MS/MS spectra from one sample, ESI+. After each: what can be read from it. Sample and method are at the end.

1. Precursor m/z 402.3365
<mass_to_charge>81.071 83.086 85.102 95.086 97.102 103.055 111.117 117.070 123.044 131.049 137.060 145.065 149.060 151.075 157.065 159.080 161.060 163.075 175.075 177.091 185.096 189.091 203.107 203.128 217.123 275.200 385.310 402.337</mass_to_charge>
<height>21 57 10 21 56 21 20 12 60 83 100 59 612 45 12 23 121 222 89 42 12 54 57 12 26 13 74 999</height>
<assignment>"" "C6H11+" "" "" "C7H13+" "" "" "" "C7H7O2+" "C9H7O+" "C8H9O2+" "C10H9O+" "C9H9O2+" "C9H11O2+" "" "" "C10H9O2+" "C10H11O2+" "C11H11O2+" "C11H13O2+" "" "C12H13O2+" "C13H15O2+" "" "C14H17O2+" "" "C26H41O2+" "precursor"</assignment>
Annotation: Ion formula C26H44NO2+; adduct and structure open. RT = 9.4 min

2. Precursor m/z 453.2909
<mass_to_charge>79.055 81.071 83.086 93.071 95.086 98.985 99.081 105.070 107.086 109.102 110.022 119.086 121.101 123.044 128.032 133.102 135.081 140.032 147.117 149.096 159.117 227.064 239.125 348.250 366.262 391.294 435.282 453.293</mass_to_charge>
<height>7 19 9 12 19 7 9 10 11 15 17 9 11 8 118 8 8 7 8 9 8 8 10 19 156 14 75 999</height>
<assignment>"C6H7+" "C6H9+" "C6H11+" "C7H9+" "C7H11+" "" "C6H11O+" "C8H9+" "C8H11+" "C8H13+" "C3H5NNaO2+" "C9H11+" "C9H13+" "C7H7O2+" "C3H7NNaO3+" "C10H13+" "C9H11O+" "C4H7NNaO3+" "C11H15+" "C10H13O+" "C12H15+" "C7H12N2NaO5+" "" "C19H35NNaO3+" "C19H37NNaO4+" "C21H40N2NaO3+" "C22H40N2NaO5+" "precursor"</assignment>
Annotation: Ion C22H42N2NaO6+, likely [M+Na]+ of C22H42N2O6; structure open. Class: Carboxylic acids and derivatives. RT = 9.4 min.
Candidates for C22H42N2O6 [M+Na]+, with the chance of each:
0.30 N-3-hydroxy-13-methyl-hexadecanoyl glycyl-serine, CC(C)CCCCCCCCCCCC(O)CC(=O)NCC(=O)NC(CO)C(=O)O
0.05 CCCCCCCCCCCCCCC(O)CC(=O)NCC(=O)NC(CO)C(=O)O (in silico)
0.65 none of these

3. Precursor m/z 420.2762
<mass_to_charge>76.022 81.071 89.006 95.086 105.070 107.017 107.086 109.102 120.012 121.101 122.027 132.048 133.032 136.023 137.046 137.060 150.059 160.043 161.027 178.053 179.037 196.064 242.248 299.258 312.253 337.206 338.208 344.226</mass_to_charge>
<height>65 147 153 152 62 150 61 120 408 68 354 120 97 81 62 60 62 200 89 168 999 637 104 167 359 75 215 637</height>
<assignment>"C2H6NS+" "C6H9+" "C3H5OS+" "C7H11+" "C8H9+" "C3H7O2S+" "C8H11+" "C8H13+" "C3H6NO2S+" "C9H13+" "C3H8NO2S+" "C5H10NOS+" "C5H9O2S+" "" "" "C8H9O2+" "C5H12NO2S+" "C6H10NO2S+" "C6H9O3S+" "C6H12NO3S+" "C6H11O4S+" "C6H14NO4S+" "C15H32NO+" "C18H35O3+" "C18H34NO3+" "C16H33O5S+" "" "C18H34NO3S+"</assignment>
Annotation: Ion C21H42NO5S+, likely [M+H]+ of C21H41NO5S; structure open. Class: Carboxylic acids and derivatives. RT = 9.4 min.
Candidates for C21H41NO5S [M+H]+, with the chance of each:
0.23 CCCCCCCCCCCCCCC(=O)NC(CSCC(O)CO)C(=O)O (in silico)
0.77 none of these

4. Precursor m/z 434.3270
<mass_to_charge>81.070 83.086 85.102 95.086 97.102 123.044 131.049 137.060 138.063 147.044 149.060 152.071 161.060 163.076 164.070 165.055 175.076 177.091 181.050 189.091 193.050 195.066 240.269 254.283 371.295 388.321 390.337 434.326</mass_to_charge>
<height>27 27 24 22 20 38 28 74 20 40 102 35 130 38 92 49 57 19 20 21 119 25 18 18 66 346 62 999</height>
<assignment>"C6H9+" "C6H11+" "C6H13+" "C7H11+" "C7H13+" "C7H7O2+" "C9H7O+" "C8H9O2+" "" "C9H7O2+" "C9H9O2+" "C8H10NO2+" "C10H9O2+" "C10H11O2+" "C9H10NO2+" "C9H9O3+" "C11H11O2+" "C11H13O2+" "C9H9O4+" "C12H13O2+" "C10H9O4+" "C10H11O4+" "C16H34N+" "" "C25H39O2+" "C25H42NO2+" "C25H44NO2+" "precursor"</assignment>
Annotation: Ion formula C26H44NO4+; adduct and structure open. RT = 9.4 min

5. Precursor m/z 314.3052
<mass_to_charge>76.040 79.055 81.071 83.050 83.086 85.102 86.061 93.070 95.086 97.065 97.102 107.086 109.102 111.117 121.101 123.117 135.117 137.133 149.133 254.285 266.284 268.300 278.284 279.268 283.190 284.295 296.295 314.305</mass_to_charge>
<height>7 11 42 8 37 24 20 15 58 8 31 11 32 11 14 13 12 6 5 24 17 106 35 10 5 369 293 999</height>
<assignment>"" "" "C6H9+" "" "C6H11+" "C6H13+" "C4H8NO+" "C7H9+" "C7H11+" "" "C7H13+" "" "C8H13+" "" "" "" "" "" "" "C17H36N+" "C18H36N+" "C18H38N+" "C19H36N+" "" "" "C18H38NO+" "C19H38NO+" "precursor"</assignment>
Annotation: Ion formula C19H40NO2+; adduct and structure open. RT = 9.4 min.
Candidates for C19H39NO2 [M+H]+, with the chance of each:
0.21 2-amino-1-hydroxynonadecan-3-one, CCCCCCCCCCCCCCCCC(=O)C(N)CO
0.79 none of these

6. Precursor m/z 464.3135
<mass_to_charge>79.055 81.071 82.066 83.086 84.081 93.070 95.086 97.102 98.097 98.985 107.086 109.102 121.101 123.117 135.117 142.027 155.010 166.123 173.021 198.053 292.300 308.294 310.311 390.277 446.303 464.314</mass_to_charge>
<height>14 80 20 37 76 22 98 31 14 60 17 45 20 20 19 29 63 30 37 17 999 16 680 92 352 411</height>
<assignment>"" "C6H9+" "" "" "C5H10N+" "" "C7H11+" "" "" "H4O4P+" "" "C8H13+" "" "" "" "" "C3H8O5P+" "" "" "" "C20H38N+" "" "C20H40NO+" "C20H41NO4P+" "C23H45NO5P+" "precursor"</assignment>
Annotation: Ion C23H47NO6P+, likely [M+H]+ of C23H46NO6P; structure open. Class: Glycerophospholipids. RT = 9.4 min.
Candidates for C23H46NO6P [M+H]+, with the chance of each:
0.13 CCCCCC=CCC=CCCCCCCCCNCCOP(=O)(O)OCC(O)CO (in silico)
0.87 none of these

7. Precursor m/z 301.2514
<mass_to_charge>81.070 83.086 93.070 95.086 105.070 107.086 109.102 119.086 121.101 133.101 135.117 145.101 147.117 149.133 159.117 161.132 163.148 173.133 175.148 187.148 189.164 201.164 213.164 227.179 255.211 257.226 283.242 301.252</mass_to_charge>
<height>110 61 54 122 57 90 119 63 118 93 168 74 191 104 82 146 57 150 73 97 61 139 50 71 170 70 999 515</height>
<assignment>"C6H9+" "C6H11+" "C7H9+" "C7H11+" "C8H9+" "C8H11+" "C8H13+" "C9H11+" "C9H13+" "C10H13+" "C10H15+" "C11H13+" "C11H15+" "C11H17+" "C12H15+" "C12H17+" "C12H19+" "C13H17+" "C13H19+" "C14H19+" "C14H21+" "C15H21+" "C16H21+" "C17H23+" "C19H27+" "C19H29+" "C21H31+" "precursor"</assignment>
Annotation: Ion formula C21H33O+; adduct and structure open. Class: Steroids and steroid derivatives. RT = 9.4 min

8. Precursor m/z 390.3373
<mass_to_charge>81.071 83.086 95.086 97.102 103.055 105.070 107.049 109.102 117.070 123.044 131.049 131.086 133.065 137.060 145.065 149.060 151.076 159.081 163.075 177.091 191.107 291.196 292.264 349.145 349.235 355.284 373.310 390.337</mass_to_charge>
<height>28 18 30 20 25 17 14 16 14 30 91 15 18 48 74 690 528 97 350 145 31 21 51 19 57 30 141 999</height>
<assignment>"C6H9+" "" "C7H11+" "" "" "" "" "" "" "C7H7O2+" "C9H7O+" "" "" "C8H9O2+" "C10H9O+" "C9H9O2+" "C9H11O2+" "C11H11O+" "C10H11O2+" "C11H13O2+" "C12H15O2+" "" "C19H34NO+" "" "" "" "C25H41O2+" "precursor"</assignment>
Annotation: Ion formula C25H44NO2+; adduct and structure open. RT = 9.5 min

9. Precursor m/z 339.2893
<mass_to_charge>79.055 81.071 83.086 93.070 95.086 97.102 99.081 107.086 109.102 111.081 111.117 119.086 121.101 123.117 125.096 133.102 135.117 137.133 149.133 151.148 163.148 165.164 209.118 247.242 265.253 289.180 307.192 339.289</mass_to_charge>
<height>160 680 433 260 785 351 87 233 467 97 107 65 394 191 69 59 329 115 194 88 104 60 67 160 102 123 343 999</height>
<assignment>"C6H7+" "C6H9+" "C6H11+" "C7H9+" "C7H11+" "C7H13+" "C6H11O+" "C8H11+" "C8H13+" "C7H11O+" "C8H15+" "C9H11+" "C9H13+" "C9H15+" "C8H13O+" "C10H13+" "C10H15+" "C10H17+" "C11H17+" "C11H19+" "C12H19+" "C12H21+" "" "C18H31+" "C18H33O+" "" "" "precursor"</assignment>
Annotation: Ion formula C21H39O3+; adduct and structure open. Class: Glycerolipids. RT = 9.5 min

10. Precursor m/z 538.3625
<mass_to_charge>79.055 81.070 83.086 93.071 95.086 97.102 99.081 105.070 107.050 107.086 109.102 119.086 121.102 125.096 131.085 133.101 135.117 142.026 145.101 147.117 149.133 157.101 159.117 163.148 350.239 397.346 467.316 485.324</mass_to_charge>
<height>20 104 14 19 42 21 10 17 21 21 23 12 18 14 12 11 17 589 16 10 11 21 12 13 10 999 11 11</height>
<assignment>"" "C6H9+" "" "" "C7H11+" "" "" "" "" "" "" "" "" "" "" "" "" "C2H9NO4P+" "" "" "" "" "" "" "" "C28H45O+" "" ""</assignment>
Annotation: Best formula C30H52NO5P as [M+H]+; not identified further. RT = 9.6 min

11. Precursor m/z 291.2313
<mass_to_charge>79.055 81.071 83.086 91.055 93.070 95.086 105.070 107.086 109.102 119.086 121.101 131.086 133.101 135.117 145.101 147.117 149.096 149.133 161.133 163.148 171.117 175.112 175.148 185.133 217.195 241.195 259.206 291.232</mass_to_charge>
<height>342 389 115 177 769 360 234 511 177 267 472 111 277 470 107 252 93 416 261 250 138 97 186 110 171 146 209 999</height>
<assignment>"C6H7+" "C6H9+" "C6H11+" "C7H7+" "C7H9+" "C7H11+" "C8H9+" "C8H11+" "C8H13+" "C9H11+" "C9H13+" "C10H11+" "C10H13+" "C10H15+" "C11H13+" "C11H15+" "C10H13O+" "C11H17+" "C12H17+" "C12H19+" "" "C12H15O+" "C13H19+" "" "C16H25+" "C18H25+" "C18H27O+" "precursor"</assignment>
Annotation: Ion formula C19H31O2+; adduct and structure open. Class: Fatty Acyls. RT = 9.6 min

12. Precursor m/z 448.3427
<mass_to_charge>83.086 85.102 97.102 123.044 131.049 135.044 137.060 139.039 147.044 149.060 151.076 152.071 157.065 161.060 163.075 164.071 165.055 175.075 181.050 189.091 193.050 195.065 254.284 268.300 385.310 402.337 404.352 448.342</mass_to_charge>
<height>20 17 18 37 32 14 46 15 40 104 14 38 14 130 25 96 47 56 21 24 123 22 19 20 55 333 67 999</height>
<assignment>"C6H11+" "C6H13+" "C7H13+" "C7H7O2+" "C9H7O+" "C8H7O2+" "C8H9O2+" "C7H7O3+" "C9H7O2+" "C9H9O2+" "C9H11O2+" "C8H10NO2+" "C11H9O+" "C10H9O2+" "C10H11O2+" "C9H10NO2+" "C9H9O3+" "C11H11O2+" "C9H9O4+" "C12H13O2+" "C10H9O4+" "C10H11O4+" "C17H36N+" "C18H38N+" "C26H41O2+" "C26H44NO2+" "C26H46NO2+" "precursor"</assignment>
Annotation: Ion formula C27H46NO4+; adduct and structure open. RT = 9.6 min

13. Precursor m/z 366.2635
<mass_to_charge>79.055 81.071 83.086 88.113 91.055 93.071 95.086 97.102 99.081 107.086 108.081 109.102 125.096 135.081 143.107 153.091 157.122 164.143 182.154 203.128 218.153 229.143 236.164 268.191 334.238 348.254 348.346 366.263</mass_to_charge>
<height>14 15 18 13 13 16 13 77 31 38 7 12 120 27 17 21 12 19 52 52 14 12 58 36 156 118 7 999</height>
<assignment>"C6H7+" "C6H9+" "C6H11+" "C5H14N+" "C7H7+" "C7H9+" "C7H11+" "C7H13+" "C6H11O+" "C8H11+" "C7H10N+" "C8H13+" "C8H13O+" "C9H11O+" "C8H15O2+" "C9H13O2+" "C9H17O2+" "C11H18N+" "C11H20NO+" "C10H19O4+" "C14H20NO+" "C12H21O4+" "C14H22NO2+" "C15H26NO3+" "C20H32NO3+" "C21H34NO3+" "" "precursor"</assignment>
Annotation: Ion formula C21H36NO4+; adduct and structure open. RT = 9.6 min

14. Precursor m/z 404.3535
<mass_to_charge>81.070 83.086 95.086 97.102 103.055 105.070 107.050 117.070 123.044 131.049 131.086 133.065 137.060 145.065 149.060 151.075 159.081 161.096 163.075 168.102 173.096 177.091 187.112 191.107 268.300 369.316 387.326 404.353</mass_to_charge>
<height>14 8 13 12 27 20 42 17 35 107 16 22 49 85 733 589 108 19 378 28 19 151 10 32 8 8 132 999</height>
<assignment>"" "" "" "" "" "" "C7H7O+" "" "C7H7O2+" "C9H7O+" "" "" "C8H9O2+" "C10H9O+" "C9H9O2+" "C9H11O2+" "C11H11O+" "" "C10H11O2+" "" "" "C11H13O2+" "" "C12H15O2+" "" "" "C26H43O2+" "precursor"</assignment>
Annotation: Ion formula C26H46NO2+; adduct and structure open. Class: Carboxylic acids and derivatives. RT = 9.6 min

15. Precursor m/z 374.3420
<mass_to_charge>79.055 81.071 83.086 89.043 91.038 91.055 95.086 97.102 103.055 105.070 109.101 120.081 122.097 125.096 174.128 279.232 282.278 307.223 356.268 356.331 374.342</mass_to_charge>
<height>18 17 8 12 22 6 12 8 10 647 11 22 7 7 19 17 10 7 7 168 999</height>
<assignment>"" "" "" "" "" "" "" "" "" "C8H9+" "" "" "" "" "" "" "" "" "" "C25H42N+" "precursor"</assignment>
Annotation: Ion C25H44NO+, likely [M+H]+ of C25H43NO; structure open. RT = 9.7 min

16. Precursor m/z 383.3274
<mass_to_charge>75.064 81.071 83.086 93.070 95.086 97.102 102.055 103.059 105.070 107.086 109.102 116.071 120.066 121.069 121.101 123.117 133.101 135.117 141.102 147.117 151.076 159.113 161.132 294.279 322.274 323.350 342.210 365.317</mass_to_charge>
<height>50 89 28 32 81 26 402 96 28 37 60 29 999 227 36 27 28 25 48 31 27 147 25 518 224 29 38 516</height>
<assignment>"" "C6H9+" "" "" "C7H11+" "" "C4H8NO2+" "" "" "" "C8H13+" "" "C4H10NO3+" "" "" "" "" "" "C7H13N2O+" "" "" "C7H15N2O2+" "" "C19H36NO+" "C20H36NO2+" "" "" "C22H41N2O2+"</assignment>
Annotation: Formula C22H42N2O3 ([M+H]+), rings plus double bonds: 3. No structure assigned. RT = 9.7 min

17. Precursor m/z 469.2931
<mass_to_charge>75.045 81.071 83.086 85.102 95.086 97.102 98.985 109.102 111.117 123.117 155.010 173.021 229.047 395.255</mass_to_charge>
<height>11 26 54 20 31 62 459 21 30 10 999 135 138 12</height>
<assignment>"" "" "C6H11+" "" "" "C7H13+" "H4O4P+" "" "" "" "C3H8O5P+" "C3H10O6P+" "C6H14O7P+" ""</assignment>
Annotation: [M+H]+ of LPG O-16:1, C22H45O8P. RT = 9.7 min

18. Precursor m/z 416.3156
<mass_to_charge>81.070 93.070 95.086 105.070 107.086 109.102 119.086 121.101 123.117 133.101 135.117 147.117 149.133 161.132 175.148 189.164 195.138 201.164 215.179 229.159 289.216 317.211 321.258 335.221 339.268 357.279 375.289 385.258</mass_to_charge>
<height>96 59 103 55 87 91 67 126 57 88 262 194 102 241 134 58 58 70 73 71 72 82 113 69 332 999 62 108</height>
<assignment>"C6H9+" "C7H9+" "C7H11+" "C8H9+" "C8H11+" "C8H13+" "C9H11+" "C9H13+" "C9H15+" "C10H13+" "C10H15+" "C11H15+" "C11H17+" "C12H17+" "C13H19+" "C14H21+" "C12H19O2+" "C15H21+" "C16H23+" "C16H21O+" "C19H29O2+" "C20H29O3+" "C24H33+" "" "C24H35O+" "C24H37O2+" "C24H39O3+" ""</assignment>
Annotation: Ion formula C26H42NO3+; adduct and structure open. RT = 9.7 min

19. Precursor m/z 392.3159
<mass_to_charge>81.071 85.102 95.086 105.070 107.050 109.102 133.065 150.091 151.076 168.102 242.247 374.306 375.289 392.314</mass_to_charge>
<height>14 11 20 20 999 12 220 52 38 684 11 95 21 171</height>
<assignment>"" "" "" "" "C7H7O+" "" "C9H9O+" "C9H12NO+" "" "C9H14NO2+" "" "C24H40NO2+" "" "precursor"</assignment>
Annotation: Ion C24H42NO3+, likely [M+H]+ of C24H41NO3; structure open. Class: Benzene and substituted derivatives. RT = 9.8 min.
Candidates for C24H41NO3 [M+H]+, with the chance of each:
0.16 CCCCCCCCCCCCCCC(=O)NC(CO)Cc1ccc(O)cc1 (in silico)
0.84 none of these

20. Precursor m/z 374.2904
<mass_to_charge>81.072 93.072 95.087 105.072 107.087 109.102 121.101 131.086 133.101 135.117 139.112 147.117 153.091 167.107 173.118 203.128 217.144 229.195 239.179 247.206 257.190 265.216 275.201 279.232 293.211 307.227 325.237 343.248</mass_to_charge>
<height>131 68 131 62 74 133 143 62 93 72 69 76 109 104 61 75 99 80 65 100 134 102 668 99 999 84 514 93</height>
<assignment>"" "" "" "" "" "C8H13+" "C9H13+" "C10H11+" "C10H13+" "C10H15+" "C9H15O+" "C11H15+" "C9H13O2+" "C10H15O2+" "C9H17O3+" "C10H19O4+" "C11H21O4+" "C17H25+" "" "C17H27O+" "C18H25O+" "C17H29O2+" "C18H27O2+" "C18H31O2+" "C18H29O3+" "C19H31O3+" "C19H33O4+" "C19H35O5+"</assignment>
Annotation: Ion C20H40NO5+, likely [M+NH4]+ of C20H36O5; structure open. RT = 9.8 min

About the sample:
Organism or sample type: Mus musculus
Instrument: Q Exactive
Study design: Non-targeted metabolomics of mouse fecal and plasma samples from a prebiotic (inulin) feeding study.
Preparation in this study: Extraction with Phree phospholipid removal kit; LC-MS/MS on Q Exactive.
Treatment: inulin prebiotic
Material: feces
Extract: Phree phospholipid removal kit
Title: Plasma and Fecal Samples
Tags: metabolomics, plasma
